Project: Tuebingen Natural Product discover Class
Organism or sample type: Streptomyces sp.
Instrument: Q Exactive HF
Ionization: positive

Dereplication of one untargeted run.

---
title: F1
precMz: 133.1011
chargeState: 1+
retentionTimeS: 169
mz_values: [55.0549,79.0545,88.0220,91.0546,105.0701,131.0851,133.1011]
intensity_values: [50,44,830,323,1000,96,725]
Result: Ion formula C10H13+; adduct and structure open. Likely class: Benzene and substituted derivatives.
Peaks: 55.0549 = C4H7+ loss of C6H6 | 79.0545 = C6H7+ loss of C4H6 | 91.0546 = C7H7+ loss of C3H6 | 105.0701 = C8H9+ loss of C2H4 | 133.1011 = precursor

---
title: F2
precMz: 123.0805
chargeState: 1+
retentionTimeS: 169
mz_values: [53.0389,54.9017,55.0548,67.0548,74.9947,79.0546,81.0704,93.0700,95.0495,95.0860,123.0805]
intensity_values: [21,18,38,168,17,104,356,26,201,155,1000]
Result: Ion C8H11O+, likely [M+H]+ of C8H10O; structure open.
Candidates for C8H10O [M+H]+, with the chance of each: 4-Ethylphenol, CCc1ccc(O)cc1 (17%) | 2-Ethylphenol, CCc1ccccc1O (5%) | 3-Ethylphenol, CCc1cccc(O)c1 (5%) | something else (73%)
Peaks: 53.0389 = C4H5+ loss of C4H6O | 55.0548 = C4H7+ loss of C4H4O | 67.0548 = C5H7+ loss of C3H4O | 79.0546 = C6H7+ loss of C2H4O | 81.0704 = C6H9+ loss of C2H2O | 93.0700 = C7H9+ loss of CH2O | 95.0495 = C6H7O+ loss of C2H4 | 95.0860 = C7H11+ loss of CO | 123.0805 = precursor

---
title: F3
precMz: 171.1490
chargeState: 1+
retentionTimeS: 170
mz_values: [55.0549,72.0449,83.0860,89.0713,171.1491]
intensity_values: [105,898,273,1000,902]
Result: Ion C9H19N2O+, likely [M+H]+ of C9H18N2O; structure open.
Candidates for C9H18N2O [M+H]+, with the chance of each: 3-Cyclohexyl-1,1-dimethylurea, CN(C)C(=O)NC1CCCCC1 (28%) | something else (72%)
Peaks: 55.0549 = C4H7+ loss of C5H12N2O | 72.0449 = C3H6NO+ loss of C6H13N | 83.0860 = C6H11+ loss of C3H8N2O | 89.0713 = C3H9N2O+ loss of C6H10 | 171.1491 = precursor

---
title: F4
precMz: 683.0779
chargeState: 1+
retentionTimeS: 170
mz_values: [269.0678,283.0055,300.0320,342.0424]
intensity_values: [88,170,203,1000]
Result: Unassigned.

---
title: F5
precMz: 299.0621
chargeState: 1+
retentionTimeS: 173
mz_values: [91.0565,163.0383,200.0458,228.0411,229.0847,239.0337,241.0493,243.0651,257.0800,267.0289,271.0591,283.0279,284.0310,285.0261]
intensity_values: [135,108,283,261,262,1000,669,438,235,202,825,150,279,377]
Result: Unassigned.

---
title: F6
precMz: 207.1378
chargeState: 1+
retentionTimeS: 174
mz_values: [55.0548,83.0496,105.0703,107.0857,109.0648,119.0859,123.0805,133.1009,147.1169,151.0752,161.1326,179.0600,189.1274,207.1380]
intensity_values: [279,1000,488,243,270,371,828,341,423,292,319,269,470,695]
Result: Ion formula C13H19O2+; adduct and structure open.
Peaks: 55.0548 = C4H7+ loss of C9H12O2 | 83.0496 = C5H7O+ loss of C8H12O | 105.0703 = C8H9+ loss of C5H10O2 | 107.0857 = C8H11+ loss of C5H8O2 | 109.0648 = C7H9O+ loss of C6H10O | 119.0859 = C9H11+ loss of C4H8O2 | 123.0805 = C8H11O+ loss of C5H8O | 133.1009 = C10H13+ loss of C3H6O2 | 147.1169 = C11H15+ loss of C2H4O2 | 151.0752 = C9H11O2+ loss of C4H8 | 161.1326 = C12H17+ loss of CH2O2 | 189.1274 = C13H17O+ loss of H2O | 207.1380 = precursor

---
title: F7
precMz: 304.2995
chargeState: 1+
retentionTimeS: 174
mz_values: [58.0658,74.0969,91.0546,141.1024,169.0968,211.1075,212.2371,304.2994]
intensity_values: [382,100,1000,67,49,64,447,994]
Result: [M]+ of C21H38N: Benzododecinium, CCCCCCCCCCCC[N+](C)(C)Cc1ccccc1, or an isomer much like it.
Candidates for C21H38N [M]+, with the chance of each: Benzododecinium, CCCCCCCCCCCC[N+](C)(C)Cc1ccccc1 (95%) | something else (5%)
Peaks: 58.0658 = C3H8N+ | 74.0969 = C4H12N+ | 91.0546 = C7H7+ | 212.2371 = C14H30N+ loss of C7H8 | 304.2994 = precursor

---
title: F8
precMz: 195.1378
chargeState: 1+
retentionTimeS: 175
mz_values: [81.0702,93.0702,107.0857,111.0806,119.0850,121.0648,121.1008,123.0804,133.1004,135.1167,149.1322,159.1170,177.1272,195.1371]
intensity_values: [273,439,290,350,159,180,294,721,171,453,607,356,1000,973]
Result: Ion formula C12H19O2+; adduct and structure open.
Peaks: 81.0702 = C6H9+ loss of C6H10O2 | 93.0702 = C7H9+ loss of C5H10O2 | 107.0857 = C8H11+ loss of C4H8O2 | 111.0806 = C7H11O+ loss of C5H8O | 119.0850 = C9H11+ loss of C3H8O2 | 121.0648 = C8H9O+ loss of C4H10O | 121.1008 = C9H13+ loss of C3H6O2 | 123.0804 = C8H11O+ loss of C4H8O | 133.1004 = C10H13+ loss of C2H6O2 | 135.1167 = C10H15+ loss of C2H4O2 | 149.1322 = C11H17+ loss of CH2O2 | 159.1170 = C12H15+ loss of 2 H2O | 177.1272 = C12H17O+ loss of H2O | 195.1371 = precursor

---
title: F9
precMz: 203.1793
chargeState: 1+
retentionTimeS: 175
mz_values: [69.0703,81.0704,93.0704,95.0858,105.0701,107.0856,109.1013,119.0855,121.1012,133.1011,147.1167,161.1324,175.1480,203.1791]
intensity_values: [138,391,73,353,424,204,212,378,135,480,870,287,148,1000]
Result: Ion formula C15H23+; adduct and structure open.
Peaks: 69.0703 = C5H9+ loss of C10H14 | 81.0704 = C6H9+ loss of C9H14 | 93.0704 = C7H9+ loss of C8H14 | 95.0858 = C7H11+ loss of C8H12 | 105.0701 = C8H9+ loss of C7H14 | 107.0856 = C8H11+ loss of C7H12 | 109.1013 = C8H13+ loss of C7H10 | 119.0855 = C9H11+ loss of C6H12 | 121.1012 = C9H13+ loss of C6H10 | 133.1011 = C10H13+ loss of C5H10 | 147.1167 = C11H15+ loss of C4H8 | 161.1324 = C12H17+ loss of C3H6 | 175.1480 = C13H19+ loss of C2H4 | 203.1791 = precursor

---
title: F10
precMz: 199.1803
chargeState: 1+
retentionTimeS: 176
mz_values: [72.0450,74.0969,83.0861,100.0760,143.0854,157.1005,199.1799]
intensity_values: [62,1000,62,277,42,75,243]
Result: Ion C11H23N2O+, likely [M+H]+ of C11H22N2O; structure open. Likely class: Organic carbonic acids and derivatives.
Candidates for C11H22N2O [M+H]+, with the chance of each: 3-cyclohexyl-1,1-diethylurea, CCN(CC)C(=O)NC1CCCCC1 (20%) | something else (80%)
Peaks: 72.0450 = C3H6NO+ loss of C8H17N | 74.0969 = C4H12N+ loss of C7H11NO | 83.0861 = C6H11+ loss of C5H12N2O | 100.0760 = C5H10NO+ loss of C6H13N | 199.1799 = precursor

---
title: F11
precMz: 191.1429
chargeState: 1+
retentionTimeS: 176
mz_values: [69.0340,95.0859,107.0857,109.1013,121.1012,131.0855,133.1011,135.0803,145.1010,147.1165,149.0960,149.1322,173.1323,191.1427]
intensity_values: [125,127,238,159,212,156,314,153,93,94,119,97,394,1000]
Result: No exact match. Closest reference: Dihydrojasmonic Acid, CCCCCC1C(=O)CCC1CC(=O)O ([M+H-2H2O]+ 177.1274), shifted by +14.0157 (+CH2). That gives C13H19O+. Reads as one more CH2 (methylated form or homolog). Treat the relationship as a lead only.
Peaks: 69.0340 = C4H5O+ loss of C9H14 | 95.0859 = C7H11+ loss of C6H8O | 107.0857 = C8H11+ loss of C5H8O | 109.1013 = C8H13+ loss of C5H6O | 121.1012 = C9H13+ loss of C4H6O | 131.0855 = C10H11+ loss of C3H8O | 133.1011 = C10H13+ loss of C3H6O | 135.0803 = C9H11O+ loss of C4H8 | 145.1010 = C11H13+ loss of C2H6O | 147.1165 = C11H15+ loss of C2H4O | 149.0960 = C10H13O+ loss of C3H6 | 149.1322 = C11H17+ loss of C2H2O | 173.1323 = C13H17+ loss of H2O | 191.1427 = precursor

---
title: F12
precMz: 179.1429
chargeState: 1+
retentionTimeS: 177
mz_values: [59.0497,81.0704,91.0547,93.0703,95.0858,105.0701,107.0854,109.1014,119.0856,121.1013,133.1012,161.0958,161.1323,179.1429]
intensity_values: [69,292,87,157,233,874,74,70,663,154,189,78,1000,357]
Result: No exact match. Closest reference: 12-Hydroxy lauric acid, O=C(O)CCCCCCCCCCCO ([M+H-2H2O]+ 181.1587), shifted by -2.0157 (-H2). Ion formula C12H19O+. Treat the relationship as a lead only.
Peaks: 59.0497 = C3H7O+ loss of C9H12 | 81.0704 = C6H9+ loss of C6H10O | 91.0547 = C7H7+ loss of C5H12O | 93.0703 = C7H9+ loss of C5H10O | 95.0858 = C7H11+ loss of C5H8O | 105.0701 = C8H9+ loss of C4H10O | 107.0854 = C8H11+ loss of C4H8O | 109.1014 = C8H13+ loss of C4H6O | 119.0856 = C9H11+ loss of C3H8O | 121.1013 = C9H13+ loss of C3H6O | 133.1012 = C10H13+ loss of C2H6O | 161.1323 = C12H17+ loss of H2O | 179.1429 = precursor

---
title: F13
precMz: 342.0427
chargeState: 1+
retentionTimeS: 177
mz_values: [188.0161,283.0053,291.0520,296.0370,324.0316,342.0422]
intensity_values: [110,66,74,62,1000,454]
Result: No annotation.

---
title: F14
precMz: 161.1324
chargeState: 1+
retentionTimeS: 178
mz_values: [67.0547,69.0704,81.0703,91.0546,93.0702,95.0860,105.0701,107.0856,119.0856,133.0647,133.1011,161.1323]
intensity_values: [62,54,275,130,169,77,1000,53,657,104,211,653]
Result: Ion formula C12H17+; adduct and structure open.
Peaks: 67.0547 = C5H7+ loss of C7H10 | 69.0704 = C5H9+ loss of C7H8 | 81.0703 = C6H9+ loss of C6H8 | 91.0546 = C7H7+ loss of C5H10 | 93.0702 = C7H9+ loss of C5H8 | 95.0860 = C7H11+ loss of C5H6 | 105.0701 = C8H9+ loss of C4H8 | 107.0856 = C8H11+ loss of C4H6 | 119.0856 = C9H11+ loss of C3H6 | 133.1011 = C10H13+ loss of C2H4 | 161.1323 = precursor

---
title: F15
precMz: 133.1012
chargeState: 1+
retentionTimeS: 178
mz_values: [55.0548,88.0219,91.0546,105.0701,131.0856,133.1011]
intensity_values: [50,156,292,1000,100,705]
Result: Ion formula C10H13+; adduct and structure open.
Peaks: 55.0548 = C4H7+ loss of C6H6 | 91.0546 = C7H7+ loss of C3H6 | 105.0701 = C8H9+ loss of C2H4 | 133.1011 = precursor

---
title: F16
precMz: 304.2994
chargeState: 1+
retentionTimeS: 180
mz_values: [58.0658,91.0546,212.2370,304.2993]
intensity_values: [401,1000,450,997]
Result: [M]+ of C21H38N: Benzododecinium, CCCCCCCCCCCC[N+](C)(C)Cc1ccccc1, or an isomer much like it.
Candidates for C21H38N [M]+, with the chance of each: Benzododecinium, CCCCCCCCCCCC[N+](C)(C)Cc1ccccc1 (97%) | something else (3%)
Peaks: 58.0658 = C3H8N+ | 91.0546 = C7H7+ | 212.2370 = C14H30N+ loss of C7H8 | 304.2993 = precursor

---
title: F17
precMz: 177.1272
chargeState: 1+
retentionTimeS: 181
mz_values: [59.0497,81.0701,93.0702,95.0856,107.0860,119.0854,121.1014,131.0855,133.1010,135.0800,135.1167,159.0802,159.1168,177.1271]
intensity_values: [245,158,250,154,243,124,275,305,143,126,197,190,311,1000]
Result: Ion formula C12H17O+; adduct and structure open.
Peaks: 59.0497 = C3H7O+ loss of C9H10 | 81.0701 = C6H9+ loss of C6H8O | 93.0702 = C7H9+ loss of C5H8O | 95.0856 = C7H11+ loss of C5H6O | 107.0860 = C8H11+ loss of C4H6O | 119.0854 = C9H11+ loss of C3H6O | 121.1014 = C9H13+ loss of C3H4O | 131.0855 = C10H11+ loss of C2H6O | 133.1010 = C10H13+ loss of C2H4O | 135.0800 = C9H11O+ loss of C3H6 | 135.1167 = C10H15+ loss of C2H2O | 159.1168 = C12H15+ loss of H2O | 177.1271 = precursor

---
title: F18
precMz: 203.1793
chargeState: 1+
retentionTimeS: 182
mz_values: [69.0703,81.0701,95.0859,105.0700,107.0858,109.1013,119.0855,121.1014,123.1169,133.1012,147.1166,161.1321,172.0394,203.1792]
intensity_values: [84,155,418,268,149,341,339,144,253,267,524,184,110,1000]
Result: Ion formula C15H23+; adduct and structure open.
Peaks: 69.0703 = C5H9+ loss of C10H14 | 81.0701 = C6H9+ loss of C9H14 | 95.0859 = C7H11+ loss of C8H12 | 105.0700 = C8H9+ loss of C7H14 | 107.0858 = C8H11+ loss of C7H12 | 109.1013 = C8H13+ loss of C7H10 | 119.0855 = C9H11+ loss of C6H12 | 121.1014 = C9H13+ loss of C6H10 | 123.1169 = C9H15+ loss of C6H8 | 133.1012 = C10H13+ loss of C5H10 | 147.1166 = C11H15+ loss of C4H8 | 161.1321 = C12H17+ loss of C3H6 | 203.1792 = precursor

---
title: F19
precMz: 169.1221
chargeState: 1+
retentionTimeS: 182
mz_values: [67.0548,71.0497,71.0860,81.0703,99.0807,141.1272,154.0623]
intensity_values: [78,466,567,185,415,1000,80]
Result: Ion formula C10H17O2+; adduct and structure open.
Peaks: 67.0548 = C5H7+ loss of C5H10O2 | 71.0497 = C4H7O+ loss of C6H10O | 71.0860 = C5H11+ loss of C5H6O2 | 81.0703 = C6H9+ loss of C4H8O2 | 99.0807 = C6H11O+ loss of C4H6O | 141.1272 = C9H17O+ loss of CO

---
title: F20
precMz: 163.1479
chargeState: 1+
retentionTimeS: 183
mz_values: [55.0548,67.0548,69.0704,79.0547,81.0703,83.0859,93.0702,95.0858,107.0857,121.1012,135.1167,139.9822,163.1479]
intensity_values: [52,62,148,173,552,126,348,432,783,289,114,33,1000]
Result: Ion formula C12H19+; adduct and structure open.
Peaks: 55.0548 = C4H7+ loss of C8H12 | 67.0548 = C5H7+ loss of C7H12 | 69.0704 = C5H9+ loss of C7H10 | 79.0547 = C6H7+ loss of C6H12 | 81.0703 = C6H9+ loss of C6H10 | 83.0859 = C6H11+ loss of C6H8 | 93.0702 = C7H9+ loss of C5H10 | 95.0858 = C7H11+ loss of C5H8 | 107.0857 = C8H11+ loss of C4H8 | 121.1012 = C9H13+ loss of C3H6 | 135.1167 = C10H15+ loss of C2H4 | 163.1479 = precursor

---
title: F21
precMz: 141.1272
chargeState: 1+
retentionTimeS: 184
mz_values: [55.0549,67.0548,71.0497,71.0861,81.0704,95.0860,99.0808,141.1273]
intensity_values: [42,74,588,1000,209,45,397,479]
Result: Ion formula C9H17O+; adduct and structure open. May be an in-source fragment. Co-elutes with F19, which gives this ion as a fragment: possibly formed in the source.
Peaks: 55.0549 = C4H7+ loss of C5H10O | 67.0548 = C5H7+ loss of C4H10O | 71.0497 = C4H7O+ loss of C5H10 | 71.0861 = C5H11+ loss of C4H6O | 81.0704 = C6H9+ loss of C3H8O | 95.0860 = C7H11+ loss of C2H6O | 99.0808 = C6H11O+ loss of C3H6 | 141.1273 = precursor

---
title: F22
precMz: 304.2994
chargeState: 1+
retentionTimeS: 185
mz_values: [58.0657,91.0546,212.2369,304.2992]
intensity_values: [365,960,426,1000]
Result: [M]+ of C21H38N: Benzododecinium, CCCCCCCCCCCC[N+](C)(C)Cc1ccccc1, or an isomer much like it. Likely class: Benzene and substituted derivatives.
Candidates for C21H38N [M]+, with the chance of each: Benzododecinium, CCCCCCCCCCCC[N+](C)(C)Cc1ccccc1 (97%) | something else (3%)
Peaks: 58.0657 = C3H8N+ | 91.0546 = C7H7+ | 212.2369 = C14H30N+ loss of C7H8 | 304.2992 = precursor

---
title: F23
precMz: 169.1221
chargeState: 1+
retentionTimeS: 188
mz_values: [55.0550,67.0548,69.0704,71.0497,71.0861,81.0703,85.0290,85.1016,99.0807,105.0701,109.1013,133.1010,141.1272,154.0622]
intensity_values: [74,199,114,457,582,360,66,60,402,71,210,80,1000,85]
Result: Ion formula C10H17O2+; adduct and structure open.
Peaks: 55.0550 = C4H7+ loss of C6H10O2 | 67.0548 = C5H7+ loss of C5H10O2 | 69.0704 = C5H9+ loss of C5H8O2 | 71.0497 = C4H7O+ loss of C6H10O | 71.0861 = C5H11+ loss of C5H6O2 | 81.0703 = C6H9+ loss of C4H8O2 | 85.0290 = C4H5O2+ loss of C6H12 | 85.1016 = C6H13+ loss of C4H4O2 | 99.0807 = C6H11O+ loss of C4H6O | 105.0701 = C8H9+ loss of C2H8O2 | 109.1013 = C8H13+ loss of C2H4O2 | 133.1010 = C10H13+ loss of 2 H2O | 141.1272 = C9H17O+ loss of CO

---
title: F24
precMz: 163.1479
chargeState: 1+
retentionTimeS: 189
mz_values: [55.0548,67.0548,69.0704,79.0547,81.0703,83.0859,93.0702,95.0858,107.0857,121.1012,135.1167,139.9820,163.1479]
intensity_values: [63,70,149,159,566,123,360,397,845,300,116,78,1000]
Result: Ion formula C12H19+; adduct and structure open.
Peaks: 55.0548 = C4H7+ loss of C8H12 | 67.0548 = C5H7+ loss of C7H12 | 69.0704 = C5H9+ loss of C7H10 | 79.0547 = C6H7+ loss of C6H12 | 81.0703 = C6H9+ loss of C6H10 | 83.0859 = C6H11+ loss of C6H8 | 93.0702 = C7H9+ loss of C5H10 | 95.0858 = C7H11+ loss of C5H8 | 107.0857 = C8H11+ loss of C4H8 | 121.1012 = C9H13+ loss of C3H6 | 135.1167 = C10H15+ loss of C2H4 | 163.1479 = precursor

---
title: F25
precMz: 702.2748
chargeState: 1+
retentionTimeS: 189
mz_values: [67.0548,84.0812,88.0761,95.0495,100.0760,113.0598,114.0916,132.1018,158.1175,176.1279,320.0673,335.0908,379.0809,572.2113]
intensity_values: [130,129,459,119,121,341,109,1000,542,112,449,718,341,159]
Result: Ion C35H44NO14+, likely [M+H]+ of C35H43NO14; structure open.
Peaks: 67.0548 = C5H7+ | 84.0812 = C5H10N+ | 88.0761 = C4H10NO+ | 95.0495 = C6H7O+ | 100.0760 = C5H10NO+ | 113.0598 = C6H9O2+ | 114.0916 = C6H12NO+ | 132.1018 = C6H14NO2+ | 158.1175 = C8H16NO2+ | 176.1279 = C8H18NO3+ | 335.0908 = C20H15O5+ | 379.0809 = C21H15O7+ | 572.2113 = C26H36O14+•

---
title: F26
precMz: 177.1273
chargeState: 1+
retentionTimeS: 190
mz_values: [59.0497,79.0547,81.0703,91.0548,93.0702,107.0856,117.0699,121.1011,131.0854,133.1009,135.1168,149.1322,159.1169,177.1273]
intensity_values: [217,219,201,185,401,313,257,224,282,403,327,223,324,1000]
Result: Ion formula C12H17O+; adduct and structure open.
Peaks: 59.0497 = C3H7O+ loss of C9H10 | 79.0547 = C6H7+ loss of C6H10O | 81.0703 = C6H9+ loss of C6H8O | 91.0548 = C7H7+ loss of C5H10O | 93.0702 = C7H9+ loss of C5H8O | 107.0856 = C8H11+ loss of C4H6O | 117.0699 = C9H9+ loss of C3H8O | 121.1011 = C9H13+ loss of C3H4O | 131.0854 = C10H11+ loss of C2H6O | 133.1009 = C10H13+ loss of C2H4O | 135.1168 = C10H15+ loss of C2H2O | 149.1322 = C11H17+ loss of CO | 159.1169 = C12H15+ loss of H2O | 177.1273 = precursor

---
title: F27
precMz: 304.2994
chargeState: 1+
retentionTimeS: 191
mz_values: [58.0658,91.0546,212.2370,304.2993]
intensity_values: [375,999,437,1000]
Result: [M]+ of C21H38N: Benzododecinium, CCCCCCCCCCCC[N+](C)(C)Cc1ccccc1, or an isomer much like it.
Candidates for C21H38N [M]+, with the chance of each: Benzododecinium, CCCCCCCCCCCC[N+](C)(C)Cc1ccccc1 (97%) | something else (3%)
Peaks: 58.0658 = C3H8N+ | 91.0546 = C7H7+ | 212.2370 = C14H30N+ loss of C7H8 | 304.2993 = precursor

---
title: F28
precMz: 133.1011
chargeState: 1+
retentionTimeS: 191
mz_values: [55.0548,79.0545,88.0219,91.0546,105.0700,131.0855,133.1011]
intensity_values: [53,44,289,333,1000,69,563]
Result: Ion formula C10H13+; adduct and structure open. Likely class: Benzene and substituted derivatives.
Peaks: 55.0548 = C4H7+ loss of C6H6 | 79.0545 = C6H7+ loss of C4H6 | 91.0546 = C7H7+ loss of C3H6 | 105.0700 = C8H9+ loss of C2H4 | 133.1011 = precursor

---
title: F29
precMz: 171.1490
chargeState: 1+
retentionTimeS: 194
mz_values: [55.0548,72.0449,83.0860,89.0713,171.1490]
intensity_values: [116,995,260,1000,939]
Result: Ion C9H19N2O+, likely [M+H]+ of C9H18N2O; structure open.
Candidates for C9H18N2O [M+H]+, with the chance of each: 3-Cyclohexyl-1,1-dimethylurea, CN(C)C(=O)NC1CCCCC1 (28%) | something else (72%)
Peaks: 55.0548 = C4H7+ loss of C5H12N2O | 72.0449 = C3H6NO+ loss of C6H13N | 83.0860 = C6H11+ loss of C3H8N2O | 89.0713 = C3H9N2O+ loss of C6H10 | 171.1490 = precursor

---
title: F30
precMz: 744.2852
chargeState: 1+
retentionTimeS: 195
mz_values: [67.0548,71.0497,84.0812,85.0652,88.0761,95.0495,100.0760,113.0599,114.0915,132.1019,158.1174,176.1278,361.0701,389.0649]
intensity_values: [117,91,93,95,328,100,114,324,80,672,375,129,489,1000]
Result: Ion C37H46NO15+, likely [M+H]+ of C37H45NO15; structure open. Likely class: Anthracyclines.
Peaks: 67.0548 = C5H7+ | 71.0497 = C4H7O+ | 84.0812 = C5H10N+ | 85.0652 = C5H9O+ | 88.0761 = C4H10NO+ | 95.0495 = C6H7O+ | 100.0760 = C5H10NO+ | 113.0599 = C6H9O2+ | 114.0915 = C6H12NO+ | 132.1019 = C6H14NO2+ | 158.1174 = C8H16NO2+ | 176.1278 = C8H18NO3+ | 361.0701 = C21H13O6+ | 389.0649 = C22H13O7+

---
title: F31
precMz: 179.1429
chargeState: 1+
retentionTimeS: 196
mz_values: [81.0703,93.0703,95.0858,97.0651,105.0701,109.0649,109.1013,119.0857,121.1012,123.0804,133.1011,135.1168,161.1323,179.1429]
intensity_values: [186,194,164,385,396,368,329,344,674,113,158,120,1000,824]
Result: Ion C12H19O+, likely [M+H]+ of C12H18O; structure open.
Peaks: 81.0703 = C6H9+ loss of C6H10O | 93.0703 = C7H9+ loss of C5H10O | 95.0858 = C7H11+ loss of C5H8O | 97.0651 = C6H9O+ loss of C6H10 | 105.0701 = C8H9+ loss of C4H10O | 109.0649 = C7H9O+ loss of C5H10 | 109.1013 = C8H13+ loss of C4H6O | 119.0857 = C9H11+ loss of C3H8O | 121.1012 = C9H13+ loss of C3H6O | 123.0804 = C8H11O+ loss of C4H8 | 133.1011 = C10H13+ loss of C2H6O | 135.1168 = C10H15+ loss of C2H4O | 161.1323 = C12H17+ loss of H2O | 179.1429 = precursor

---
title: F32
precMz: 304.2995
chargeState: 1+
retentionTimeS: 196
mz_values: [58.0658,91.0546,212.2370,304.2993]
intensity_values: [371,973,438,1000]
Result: [M]+ of C21H38N: Benzododecinium, CCCCCCCCCCCC[N+](C)(C)Cc1ccccc1, or an isomer much like it.
Candidates for C21H38N [M]+, with the chance of each: Benzododecinium, CCCCCCCCCCCC[N+](C)(C)Cc1ccccc1 (97%) | something else (3%)
Peaks: 58.0658 = C3H8N+ | 91.0546 = C7H7+ | 212.2370 = C14H30N+ loss of C7H8 | 304.2993 = precursor

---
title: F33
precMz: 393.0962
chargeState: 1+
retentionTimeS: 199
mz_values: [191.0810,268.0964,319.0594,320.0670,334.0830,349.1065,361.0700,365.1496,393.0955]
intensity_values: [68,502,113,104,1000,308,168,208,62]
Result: Ion formula C22H17O7+; adduct and structure open. May be an in-source fragment.
Peaks: 334.0830 = C20H14O5+• | 349.1065 = C21H17O5+ loss of CO2 | 361.0700 = C21H13O6+ loss of CH4O | 393.0955 = precursor
